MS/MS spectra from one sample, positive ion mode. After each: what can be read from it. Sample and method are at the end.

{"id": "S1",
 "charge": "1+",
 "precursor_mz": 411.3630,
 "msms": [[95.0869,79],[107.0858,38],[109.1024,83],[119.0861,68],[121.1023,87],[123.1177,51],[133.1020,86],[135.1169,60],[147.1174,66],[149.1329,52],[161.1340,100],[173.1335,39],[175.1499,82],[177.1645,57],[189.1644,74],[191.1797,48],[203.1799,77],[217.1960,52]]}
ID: Level 3: related to the [M+H]+ ion of Soyaspongenol C, CC1(C)C=CC2(C)CCC3(C)C(=CCC4C5(C)CCC(O)C(C)(CO)C5CCC43C)C2C1, with -CH2O (-30.0106 Da). Ion C29H47O+, neutral C29H46O. The link is tentative. Eluted at 8.0 min.
Peaks: m/z 217.1960 C16H25+; m/z 203.1799 C15H23+; m/z 191.1797 C14H23+; m/z 189.1644 C14H21+; m/z 177.1645 C13H21+; m/z 175.1499 C13H19+; m/z 173.1335 C13H17+; m/z 161.1340 C12H17+; m/z 149.1329 C11H17+; m/z 147.1174 C11H15+; m/z 135.1169 C10H15+; m/z 133.1020 C10H13+; m/z 123.1177 C9H15+; m/z 121.1023 C9H13+; m/z 119.0861 C9H11+; m/z 109.1024 C8H13+; m/z 107.0858 C8H11+; m/z 95.0869 C7H11+

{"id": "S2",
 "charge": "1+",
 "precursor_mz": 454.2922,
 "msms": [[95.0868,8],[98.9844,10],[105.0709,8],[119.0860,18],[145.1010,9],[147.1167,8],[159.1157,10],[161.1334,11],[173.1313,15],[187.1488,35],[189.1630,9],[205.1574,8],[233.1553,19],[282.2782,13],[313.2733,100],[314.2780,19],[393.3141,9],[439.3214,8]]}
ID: Fragments are those of a lysophosphatidylethanolamine. Mass fits LPE 16:0, C21H44NO7P, as [M+H]+. The spectrum gives chain length, not branching or attachment site. Eluted at 6.4 min.
Peaks: m/z 233.1553 C15H21O2+; m/z 187.1488 C14H19+; m/z 161.1334 C12H17+; m/z 147.1167 C11H15+; m/z 119.0860 C9H11+; m/z 105.0709 C8H9+; m/z 98.9844 H4O4P+; m/z 95.0868 C7H11+

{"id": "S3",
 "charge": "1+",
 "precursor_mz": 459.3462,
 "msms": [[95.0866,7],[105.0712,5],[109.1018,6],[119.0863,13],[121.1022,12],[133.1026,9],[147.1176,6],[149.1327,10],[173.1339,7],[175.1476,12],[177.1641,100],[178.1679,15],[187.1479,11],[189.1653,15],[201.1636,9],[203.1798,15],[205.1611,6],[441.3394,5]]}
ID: Ion C29H47O4+, likely [M+H]+ of C29H46O4; structure open. Likely class: Prenol lipids. Eluted at 5.7 min.
Peaks: m/z 441.3394 C29H45O3+; m/z 205.1611 C14H21O+; m/z 203.1798 C15H23+; m/z 189.1653 C14H21+; m/z 177.1641 C13H21+; m/z 173.1339 C13H17+; m/z 149.1327 C11H17+; m/z 147.1176 C11H15+; m/z 133.1026 C10H13+; m/z 121.1022 C9H13+; m/z 119.0863 C9H11+; m/z 109.1018 C8H13+; m/z 105.0712 C8H9+; m/z 95.0866 C7H11+

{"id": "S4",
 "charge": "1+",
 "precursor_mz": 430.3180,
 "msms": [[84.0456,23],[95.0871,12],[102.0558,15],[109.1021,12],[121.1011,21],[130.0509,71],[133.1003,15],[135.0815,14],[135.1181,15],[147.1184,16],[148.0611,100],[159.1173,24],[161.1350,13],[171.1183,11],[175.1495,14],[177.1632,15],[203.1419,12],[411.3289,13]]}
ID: The ion is C23H44NO6+. Eluted at 6.3 min.
Peaks: m/z 175.1495 C13H19+; m/z 171.1183 C13H15+; m/z 159.1173 C12H15+; m/z 148.0611 C5H10NO4+; m/z 147.1184 C11H15+; m/z 135.1181 C10H15+; m/z 135.0815 C9H11O+; m/z 130.0509 C5H8NO3+; m/z 121.1011 C9H13+; m/z 109.1021 C8H13+; m/z 102.0558 C4H8NO2+; m/z 95.0871 C7H11+; m/z 84.0456 C4H6NO+

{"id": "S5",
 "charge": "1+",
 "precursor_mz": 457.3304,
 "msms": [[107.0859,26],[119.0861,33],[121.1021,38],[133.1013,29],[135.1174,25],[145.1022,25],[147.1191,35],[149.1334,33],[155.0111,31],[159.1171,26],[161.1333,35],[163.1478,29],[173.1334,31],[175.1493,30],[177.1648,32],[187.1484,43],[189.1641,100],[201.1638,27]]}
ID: The ion is C29H45O4+. Eluted at 5.9 min.
Peaks: m/z 189.1641 C14H21+; m/z 187.1484 C14H19+; m/z 177.1648 C13H21+; m/z 175.1493 C13H19+; m/z 173.1334 C13H17+; m/z 161.1333 C12H17+; m/z 159.1171 C12H15+; m/z 149.1334 C11H17+; m/z 145.1022 C11H13+; m/z 135.1174 C10H15+; m/z 133.1013 C10H13+; m/z 121.1021 C9H13+; m/z 119.0861 C9H11+; m/z 107.0859 C8H11+

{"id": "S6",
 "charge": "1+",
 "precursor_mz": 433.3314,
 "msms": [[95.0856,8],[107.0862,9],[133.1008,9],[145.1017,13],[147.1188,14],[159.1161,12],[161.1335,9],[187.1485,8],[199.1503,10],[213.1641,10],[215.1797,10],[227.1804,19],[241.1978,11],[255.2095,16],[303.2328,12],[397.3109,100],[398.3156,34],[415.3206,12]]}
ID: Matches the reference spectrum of trihydroxycholestanoic acid. Formula C27H46O5, ion [M+H-H2O]+, structure CC(CCCC(C)C1CCC2C3C(O)CC4CC(O)CCC4(C)C3CC(O)C12C)C(=O)O. Compound class: Lipids and lipid-like molecules / Steroids and steroid derivatives. Eluted at 6.6 min.
Peaks: m/z 397.3109 C27H41O2+; m/z 303.2328 C20H31O2+; m/z 241.1978 C18H25+; m/z 227.1804 C17H23+; m/z 215.1797 C16H23+; m/z 213.1641 C16H21+; m/z 199.1503 C15H19+; m/z 187.1485 C14H19+; m/z 161.1335 C12H17+; m/z 145.1017 C11H13+; m/z 107.0862 C8H11+; m/z 95.0856 C7H11+

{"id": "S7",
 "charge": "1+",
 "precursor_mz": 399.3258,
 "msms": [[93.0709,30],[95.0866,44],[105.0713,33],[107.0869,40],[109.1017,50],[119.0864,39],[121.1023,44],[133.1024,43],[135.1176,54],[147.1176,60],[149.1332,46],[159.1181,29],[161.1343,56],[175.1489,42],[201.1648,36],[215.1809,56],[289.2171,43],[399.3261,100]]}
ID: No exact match. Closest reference: 26-Hydroxycholesterol, CC(CO)CCCC(C)C1CCC2C3CC=C4CC(O)CCC4(C)C3CCC12C ([M+H-H2O]+ 385.3465), shifted by +13.9793 (+O -H2). That gives C27H43O2+. Most simply CH2 oxidized to a carbonyl, position undetermined. Eluted at 6.9 min.
Peaks: m/z 399.3261 C27H43O2+ precursor; m/z 289.2171 C19H29O2+; m/z 215.1809 C16H23+; m/z 201.1648 C15H21+; m/z 175.1489 C13H19+; m/z 161.1343 C12H17+; m/z 159.1181 C12H15+; m/z 149.1332 C11H17+; m/z 147.1176 C11H15+; m/z 135.1176 C10H15+; m/z 133.1024 C10H13+; m/z 121.1023 C9H13+; m/z 119.0864 C9H11+; m/z 109.1017 C8H13+; m/z 107.0869 C8H11+; m/z 105.0713 C8H9+; m/z 95.0866 C7H11+

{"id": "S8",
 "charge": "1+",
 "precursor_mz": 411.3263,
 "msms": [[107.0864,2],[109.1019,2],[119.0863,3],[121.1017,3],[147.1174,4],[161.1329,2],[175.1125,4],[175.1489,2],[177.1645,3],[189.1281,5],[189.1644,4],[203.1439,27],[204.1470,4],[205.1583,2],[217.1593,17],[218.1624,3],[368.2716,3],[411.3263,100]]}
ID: The ion is C28H43O2+. Eluted at 7.4 min.
Peaks: m/z 411.3263 C28H43O2+ precursor; m/z 368.2716 C25H36O2+•; m/z 217.1593 C15H21O+; m/z 203.1439 C14H19O+; m/z 189.1644 C14H21+; m/z 189.1281 C13H17O+; m/z 177.1645 C13H21+; m/z 175.1489 C13H19+; m/z 175.1125 C12H15O+; m/z 161.1329 C12H17+; m/z 147.1174 C11H15+; m/z 121.1017 C9H13+; m/z 119.0863 C9H11+; m/z 109.1019 C8H13+; m/z 107.0864 C8H11+

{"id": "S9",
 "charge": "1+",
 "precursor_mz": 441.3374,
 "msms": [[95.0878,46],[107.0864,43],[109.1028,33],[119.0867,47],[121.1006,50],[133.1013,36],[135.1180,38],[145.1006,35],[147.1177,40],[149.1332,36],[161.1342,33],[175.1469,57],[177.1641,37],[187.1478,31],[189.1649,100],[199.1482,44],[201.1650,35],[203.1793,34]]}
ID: The ion is C29H45O3+. Eluted at 5.7 min.
Peaks: m/z 201.1650 C15H21+; m/z 199.1482 C15H19+; m/z 189.1649 C14H21+; m/z 177.1641 C13H21+; m/z 161.1342 C12H17+; m/z 149.1332 C11H17+; m/z 147.1177 C11H15+; m/z 135.1180 C10H15+; m/z 133.1013 C10H13+; m/z 119.0867 C9H11+; m/z 109.1028 C8H13+; m/z 107.0864 C8H11+

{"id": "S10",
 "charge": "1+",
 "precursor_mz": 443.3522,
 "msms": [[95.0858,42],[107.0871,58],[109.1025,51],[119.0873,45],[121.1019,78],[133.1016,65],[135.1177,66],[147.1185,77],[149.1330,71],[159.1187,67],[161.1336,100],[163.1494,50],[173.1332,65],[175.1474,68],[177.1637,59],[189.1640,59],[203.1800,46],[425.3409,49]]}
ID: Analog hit: arjunic acid | CC1(C)CCC2(C(=O)O)CCC3(C)C(=CCC4C5(C)CC(O)C(O)C(C)(C)C5CCC43C)C2C1O | [M+H-H2O]+ | delta -27.9949 | -CO. That gives C29H47O3+. The formula is firmer than the structure. Eluted at 6.6 min.
Peaks: m/z 203.1800 C15H23+; m/z 189.1640 C14H21+; m/z 173.1332 C13H17+; m/z 163.1494 C12H19+; m/z 161.1336 C12H17+; m/z 159.1187 C12H15+; m/z 149.1330 C11H17+; m/z 147.1185 C11H15+; m/z 135.1177 C10H15+; m/z 133.1016 C10H13+; m/z 121.1019 C9H13+; m/z 119.0873 C9H11+; m/z 109.1025 C8H13+; m/z 107.0871 C8H11+; m/z 95.0858 C7H11+

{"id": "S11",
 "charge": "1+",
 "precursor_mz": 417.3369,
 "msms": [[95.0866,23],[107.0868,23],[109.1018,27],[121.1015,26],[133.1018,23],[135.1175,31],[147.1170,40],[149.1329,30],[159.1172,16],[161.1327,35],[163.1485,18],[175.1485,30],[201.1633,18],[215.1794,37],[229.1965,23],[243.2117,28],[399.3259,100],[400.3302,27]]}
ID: The ion is C27H45O3+. Likely class: Steroids and steroid derivatives. Eluted at 6.9 min.
Peaks: m/z 399.3259 C27H43O2+; m/z 243.2117 C18H27+; m/z 229.1965 C17H25+; m/z 175.1485 C13H19+; m/z 163.1485 C12H19+; m/z 161.1327 C12H17+; m/z 159.1172 C12H15+; m/z 149.1329 C11H17+; m/z 147.1170 C11H15+; m/z 135.1175 C10H15+; m/z 133.1018 C10H13+; m/z 121.1015 C9H13+; m/z 109.1018 C8H13+; m/z 107.0868 C8H11+; m/z 95.0866 C7H11+

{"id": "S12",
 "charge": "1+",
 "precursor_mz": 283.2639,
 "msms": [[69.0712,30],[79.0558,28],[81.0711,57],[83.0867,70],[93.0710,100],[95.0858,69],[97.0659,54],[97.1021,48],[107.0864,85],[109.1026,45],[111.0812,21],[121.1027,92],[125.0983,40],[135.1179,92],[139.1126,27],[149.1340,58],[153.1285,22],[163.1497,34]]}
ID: Ion C18H35O2+, likely [M+H]+ of C18H34O2; structure open. Likely class: Fatty Acyls. Eluted at 7.0 min.
Peaks: m/z 153.1285 C10H17O+; m/z 149.1340 C11H17+; m/z 139.1126 C9H15O+; m/z 135.1179 C10H15+; m/z 121.1027 C9H13+; m/z 111.0812 C7H11O+; m/z 109.1026 C8H13+; m/z 107.0864 C8H11+; m/z 97.1021 C7H13+; m/z 97.0659 C6H9O+; m/z 95.0858 C7H11+; m/z 93.0710 C7H9+; m/z 83.0867 C6H11+; m/z 81.0711 C6H9+; m/z 69.0712 C5H9+

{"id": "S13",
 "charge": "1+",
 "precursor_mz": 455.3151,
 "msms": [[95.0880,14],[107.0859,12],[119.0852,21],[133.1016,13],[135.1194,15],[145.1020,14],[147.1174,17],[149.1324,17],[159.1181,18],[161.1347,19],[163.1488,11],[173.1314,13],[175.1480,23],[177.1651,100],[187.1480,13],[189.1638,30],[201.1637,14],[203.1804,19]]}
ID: The ion is C29H43O4+. Eluted at 5.7 min.
Peaks: m/z 203.1804 C15H23+; m/z 177.1651 C13H21+; m/z 163.1488 C12H19+; m/z 159.1181 C12H15+; m/z 149.1324 C11H17+; m/z 147.1174 C11H15+; m/z 145.1020 C11H13+; m/z 133.1016 C10H13+; m/z 107.0859 C8H11+

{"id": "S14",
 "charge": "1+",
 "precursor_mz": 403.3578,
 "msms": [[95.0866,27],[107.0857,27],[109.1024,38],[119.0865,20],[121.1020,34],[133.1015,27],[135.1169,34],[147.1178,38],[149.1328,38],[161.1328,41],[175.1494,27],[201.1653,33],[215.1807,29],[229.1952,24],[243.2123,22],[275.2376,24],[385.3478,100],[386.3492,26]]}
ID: The ion is C27H47O2+. Likely class: Steroids and steroid derivatives. Eluted at 7.2 min.
Chance of each structure: CC(CO)CCCC(C)C1CCC2C3CCC4CC(O)CCC4(C)C3CC(O)C12C as [M+H-H2O]+ (in silico) (0.06); 26-hydroxycholesterol, CC(CO)CCCC(C)C1CCC2C3CC=C4CC(O)CCC4(C)C3CCC12C as [M+H]+ (0.04); CC(CO)CCCC(C)C1CCC2C3CC(O)C4CC(O)CCC4(C)C3CCC12C as [M+H-H2O]+ (0.04); none of these (0.86)
Peaks: m/z 385.3478 C27H45O+; m/z 275.2376 C19H31O+; m/z 243.2123 C18H27+; m/z 229.1952 C17H25+; m/z 215.1807 C16H23+; m/z 201.1653 C15H21+; m/z 175.1494 C13H19+; m/z 161.1328 C12H17+; m/z 149.1328 C11H17+; m/z 147.1178 C11H15+; m/z 135.1169 C10H15+; m/z 133.1015 C10H13+; m/z 121.1020 C9H13+; m/z 119.0865 C9H11+; m/z 109.1024 C8H13+; m/z 107.0857 C8H11+; m/z 95.0866 C7H11+

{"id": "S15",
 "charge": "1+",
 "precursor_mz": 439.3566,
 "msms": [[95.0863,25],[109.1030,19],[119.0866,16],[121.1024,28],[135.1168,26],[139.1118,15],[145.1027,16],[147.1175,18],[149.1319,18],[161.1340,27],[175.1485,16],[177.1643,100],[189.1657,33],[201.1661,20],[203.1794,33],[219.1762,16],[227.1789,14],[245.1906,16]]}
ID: The ion is C30H47O2+. Likely class: Prenol lipids. Eluted at 7.4 min.
Peaks: m/z 245.1906 C17H25O+; m/z 219.1762 C15H23O+; m/z 201.1661 C15H21+; m/z 189.1657 C14H21+; m/z 177.1643 C13H21+; m/z 175.1485 C13H19+; m/z 161.1340 C12H17+; m/z 147.1175 C11H15+; m/z 145.1027 C11H13+; m/z 139.1118 C9H15O+; m/z 135.1168 C10H15+; m/z 121.1024 C9H13+; m/z 119.0866 C9H11+; m/z 95.0863 C7H11+

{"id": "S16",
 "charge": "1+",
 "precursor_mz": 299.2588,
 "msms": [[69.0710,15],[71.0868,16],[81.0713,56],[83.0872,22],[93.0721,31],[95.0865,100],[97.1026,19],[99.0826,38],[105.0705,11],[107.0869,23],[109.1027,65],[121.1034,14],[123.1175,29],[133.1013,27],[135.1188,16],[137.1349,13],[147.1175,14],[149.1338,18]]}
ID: The ion is C18H35O3+. Eluted at 7.2 min.
Peaks: m/z 149.1338 C11H17+; m/z 147.1175 C11H15+; m/z 133.1013 C10H13+; m/z 123.1175 C9H15+; m/z 109.1027 C8H13+; m/z 107.0869 C8H11+; m/z 105.0705 C8H9+; m/z 97.1026 C7H13+; m/z 95.0865 C7H11+; m/z 81.0713 C6H9+; m/z 71.0868 C5H11+; m/z 69.0710 C5H9+

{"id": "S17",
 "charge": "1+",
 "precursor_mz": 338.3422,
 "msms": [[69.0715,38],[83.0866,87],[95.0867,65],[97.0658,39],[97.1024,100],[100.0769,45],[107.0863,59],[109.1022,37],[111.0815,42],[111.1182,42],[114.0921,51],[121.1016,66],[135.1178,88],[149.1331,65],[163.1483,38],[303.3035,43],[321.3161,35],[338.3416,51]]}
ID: The ion is C22H44NO+. Likely class: Fatty Acyls. Eluted at 9.1 min.
Peaks: m/z 338.3416 C22H44NO+ precursor; m/z 321.3161 C22H41O+; m/z 163.1483 C12H19+; m/z 149.1331 C11H17+; m/z 135.1178 C10H15+; m/z 121.1016 C9H13+; m/z 114.0921 C6H12NO+; m/z 111.1182 C8H15+; m/z 111.0815 C7H11O+; m/z 109.1022 C8H13+; m/z 107.0863 C8H11+; m/z 100.0769 C5H10NO+; m/z 97.1024 C7H13+; m/z 97.0658 C6H9O+; m/z 95.0867 C7H11+; m/z 83.0866 C6H11+

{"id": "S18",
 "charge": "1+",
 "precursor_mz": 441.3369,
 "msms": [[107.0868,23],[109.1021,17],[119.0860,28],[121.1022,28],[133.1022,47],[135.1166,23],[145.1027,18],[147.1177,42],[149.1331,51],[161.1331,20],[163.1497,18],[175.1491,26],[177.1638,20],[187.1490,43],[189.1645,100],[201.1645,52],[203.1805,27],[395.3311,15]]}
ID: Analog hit: arjunic acid | CC1(C)CCC2(C(=O)O)CCC3(C)C(=CCC4C5(C)CC(O)C(O)C(C)(C)C5CCC43C)C2C1O | [M+H-H2O]+ | delta -30.0106 | -CH2O. Ion formula C29H45O3+. The scaffold is a hypothesis. Eluted at 7.7 min.
Peaks: m/z 395.3311 C28H43O+; m/z 203.1805 C15H23+; m/z 201.1645 C15H21+; m/z 189.1645 C14H21+; m/z 187.1490 C14H19+; m/z 177.1638 C13H21+; m/z 175.1491 C13H19+; m/z 163.1497 C12H19+; m/z 161.1331 C12H17+; m/z 149.1331 C11H17+; m/z 147.1177 C11H15+; m/z 145.1027 C11H13+; m/z 133.1022 C10H13+; m/z 121.1022 C9H13+; m/z 119.0860 C9H11+; m/z 109.1021 C8H13+; m/z 107.0868 C8H11+

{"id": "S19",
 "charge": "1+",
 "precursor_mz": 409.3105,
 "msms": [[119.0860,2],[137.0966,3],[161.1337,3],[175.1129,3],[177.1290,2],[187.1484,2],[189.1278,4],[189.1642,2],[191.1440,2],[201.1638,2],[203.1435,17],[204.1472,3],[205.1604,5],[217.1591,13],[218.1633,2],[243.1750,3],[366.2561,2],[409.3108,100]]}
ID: Ion C28H41O2+, likely [M+H]+ of C28H40O2; structure open. Eluted at 7.7 min.
Chance of each structure for C28H40O2 [M+H]+: CC1CC(=O)CC2(C)C1CCC1(C)C2CC=C2C3=C(CCC(C)(C)C3=O)CCC21C (0.25); CC1(C)CC(=O)C2=C(C1)C1=CCC3C(C)(CCC4C(C)(C)C(=O)CCC43C)C1CC2 (0.13); none of these (0.62)
Peaks: m/z 409.3108 C28H41O2+ precursor; m/z 366.2561 C25H34O2+•; m/z 243.1750 C17H23O+; m/z 217.1591 C15H21O+; m/z 205.1604 C14H21O+; m/z 203.1435 C14H19O+; m/z 191.1440 C13H19O+; m/z 189.1642 C14H21+; m/z 189.1278 C13H17O+; m/z 187.1484 C14H19+; m/z 177.1290 C12H17O+; m/z 175.1129 C12H15O+; m/z 161.1337 C12H17+; m/z 137.0966 C9H13O+; m/z 119.0860 C9H11+

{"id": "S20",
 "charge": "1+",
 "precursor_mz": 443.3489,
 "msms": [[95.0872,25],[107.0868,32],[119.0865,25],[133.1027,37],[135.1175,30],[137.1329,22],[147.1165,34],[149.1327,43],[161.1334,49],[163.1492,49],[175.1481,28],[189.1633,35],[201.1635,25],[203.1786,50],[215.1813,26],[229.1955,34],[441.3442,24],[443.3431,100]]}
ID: Level 3: C27H48O3 | [M+Na]+ | 5beta-Cholestane-3alpha,7alpha,26-triol or isomer | CC(CO)CCCC(C)C1CCC2C3C(O)CC4CC(O)CCC4(C)C3CCC12C. (Lipids and lipid-like molecules / Steroids and steroid derivatives). Eluted at 7.2 min.
Peaks: m/z 229.1955 C17H25+; m/z 215.1813 C16H23+; m/z 163.1492 C12H19+; m/z 161.1334 C12H17+; m/z 149.1327 C11H17+; m/z 137.1329 C10H17+; m/z 135.1175 C10H15+; m/z 133.1027 C10H13+; m/z 119.0865 C9H11+; m/z 107.0868 C8H11+

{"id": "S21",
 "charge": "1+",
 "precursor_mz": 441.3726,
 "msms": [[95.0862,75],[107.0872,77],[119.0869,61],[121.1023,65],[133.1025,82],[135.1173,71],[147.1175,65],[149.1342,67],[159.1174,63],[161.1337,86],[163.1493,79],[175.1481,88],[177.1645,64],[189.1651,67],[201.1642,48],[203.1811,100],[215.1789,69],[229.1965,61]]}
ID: Putatively Soyaspongenol C (C30H48O2, [M+H]+): CC1(C)C=CC2(C)CCC3(C)C(=CCC4C5(C)CCC(O)C(C)(CO)C5CCC43C)C2C1. Compound class: Prenol lipids. Eluted at 7.2 min.
Peaks: m/z 229.1965 C17H25+; m/z 203.1811 C15H23+; m/z 201.1642 C15H21+; m/z 189.1651 C14H21+; m/z 177.1645 C13H21+; m/z 163.1493 C12H19+; m/z 161.1337 C12H17+; m/z 159.1174 C12H15+; m/z 149.1342 C11H17+; m/z 147.1175 C11H15+; m/z 135.1173 C10H15+; m/z 133.1025 C10H13+; m/z 121.1023 C9H13+; m/z 119.0869 C9H11+; m/z 107.0872 C8H11+; m/z 95.0862 C7H11+

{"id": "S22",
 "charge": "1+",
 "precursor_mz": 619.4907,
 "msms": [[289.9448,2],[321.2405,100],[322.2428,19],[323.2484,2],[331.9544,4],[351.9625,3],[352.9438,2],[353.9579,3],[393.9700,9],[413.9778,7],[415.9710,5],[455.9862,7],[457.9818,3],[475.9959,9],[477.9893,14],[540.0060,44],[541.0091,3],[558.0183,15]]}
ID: The ion is C36H68NaO6+. Eluted at 7.2 min.
Peaks: m/z 321.2405 C18H34NaO3+

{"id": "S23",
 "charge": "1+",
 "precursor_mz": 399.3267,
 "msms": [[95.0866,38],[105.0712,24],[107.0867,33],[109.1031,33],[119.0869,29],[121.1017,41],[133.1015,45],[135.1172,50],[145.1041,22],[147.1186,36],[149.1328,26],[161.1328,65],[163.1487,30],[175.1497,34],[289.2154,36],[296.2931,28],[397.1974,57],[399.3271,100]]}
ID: The ion is C27H43O2+. Likely class: Steroids and steroid derivatives. Eluted at 6.5 min.
Peaks: m/z 399.3271 C27H43O2+ precursor; m/z 175.1497 C13H19+; m/z 163.1487 C12H19+; m/z 161.1328 C12H17+; m/z 149.1328 C11H17+; m/z 147.1186 C11H15+; m/z 135.1172 C10H15+; m/z 133.1015 C10H13+; m/z 121.1017 C9H13+; m/z 119.0869 C9H11+; m/z 107.0867 C8H11+; m/z 105.0712 C8H9+; m/z 95.0866 C7H11+

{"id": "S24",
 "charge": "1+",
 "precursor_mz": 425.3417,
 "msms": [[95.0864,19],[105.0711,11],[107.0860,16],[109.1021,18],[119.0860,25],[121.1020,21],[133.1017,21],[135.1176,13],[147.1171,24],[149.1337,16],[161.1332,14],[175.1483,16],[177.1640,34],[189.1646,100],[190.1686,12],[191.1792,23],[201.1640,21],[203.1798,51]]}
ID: The ion is C29H45O2+. Likely class: Prenol lipids. Eluted at 7.4 min.
Peaks: m/z 203.1798 C15H23+; m/z 201.1640 C15H21+; m/z 189.1646 C14H21+; m/z 177.1640 C13H21+; m/z 175.1483 C13H19+; m/z 161.1332 C12H17+; m/z 149.1337 C11H17+; m/z 147.1171 C11H15+; m/z 135.1176 C10H15+; m/z 133.1017 C10H13+; m/z 121.1020 C9H13+; m/z 119.0860 C9H11+; m/z 109.1021 C8H13+; m/z 107.0860 C8H11+; m/z 105.0711 C8H9+; m/z 95.0864 C7H11+

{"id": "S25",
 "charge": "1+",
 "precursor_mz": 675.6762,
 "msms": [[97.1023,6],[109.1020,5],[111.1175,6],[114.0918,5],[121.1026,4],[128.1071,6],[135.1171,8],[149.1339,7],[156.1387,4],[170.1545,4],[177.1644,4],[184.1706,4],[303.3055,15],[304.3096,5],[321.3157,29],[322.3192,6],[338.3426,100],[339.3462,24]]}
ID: The ion is C44H87N2O2+. Likely class: Fatty Acyls. Eluted at 9.1 min.
Peaks: m/z 338.3426 C22H44NO+; m/z 321.3157 C22H41O+; m/z 303.3055 C22H39+; m/z 184.1706 C11H22NO+; m/z 156.1387 C9H18NO+; m/z 149.1339 C11H17+; m/z 135.1171 C10H15+; m/z 128.1071 C7H14NO+; m/z 114.0918 C6H12NO+; m/z 111.1175 C8H15+; m/z 109.1020 C8H13+; m/z 97.1023 C7H13+

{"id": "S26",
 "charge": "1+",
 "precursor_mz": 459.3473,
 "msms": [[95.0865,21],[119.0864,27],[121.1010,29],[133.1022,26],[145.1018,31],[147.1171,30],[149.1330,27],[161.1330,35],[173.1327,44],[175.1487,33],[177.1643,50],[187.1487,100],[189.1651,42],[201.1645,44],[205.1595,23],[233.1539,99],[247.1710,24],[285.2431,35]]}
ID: Ion C29H47O4+, likely [M+H]+ of C29H46O4; structure open. Likely class: Prenol lipids. Eluted at 6.0 min.
Peaks: m/z 285.2431 C17H33O3+; m/z 247.1710 C16H23O2+; m/z 233.1539 C15H21O2+; m/z 205.1595 C14H21O+; m/z 201.1645 C15H21+; m/z 189.1651 C14H21+; m/z 187.1487 C14H19+; m/z 177.1643 C13H21+; m/z 175.1487 C13H19+; m/z 173.1327 C13H17+; m/z 161.1330 C12H17+; m/z 149.1330 C11H17+; m/z 147.1171 C11H15+; m/z 145.1018 C11H13+; m/z 133.1022 C10H13+; m/z 121.1010 C9H13+; m/z 119.0864 C9H11+; m/z 95.0865 C7H11+

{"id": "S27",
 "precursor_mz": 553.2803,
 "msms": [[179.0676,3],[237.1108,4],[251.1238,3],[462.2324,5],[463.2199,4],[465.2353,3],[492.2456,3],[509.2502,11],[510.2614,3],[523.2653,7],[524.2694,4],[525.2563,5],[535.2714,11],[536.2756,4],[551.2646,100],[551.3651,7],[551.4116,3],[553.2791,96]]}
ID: No annotation. Eluted at 7.6 min.

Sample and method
Source: Ceratotherium simum simum
Mass spectrometer: maXis
Preparation in this study: Serum extracted with methanol; C18 reversed-phase UHPLC on Bruker maXis Q-TOF, positive mode LC-MS/MS.
Sample: material: serum; extract: methanol
Project: SD Zoo - Rhino serum - 2020
Accession: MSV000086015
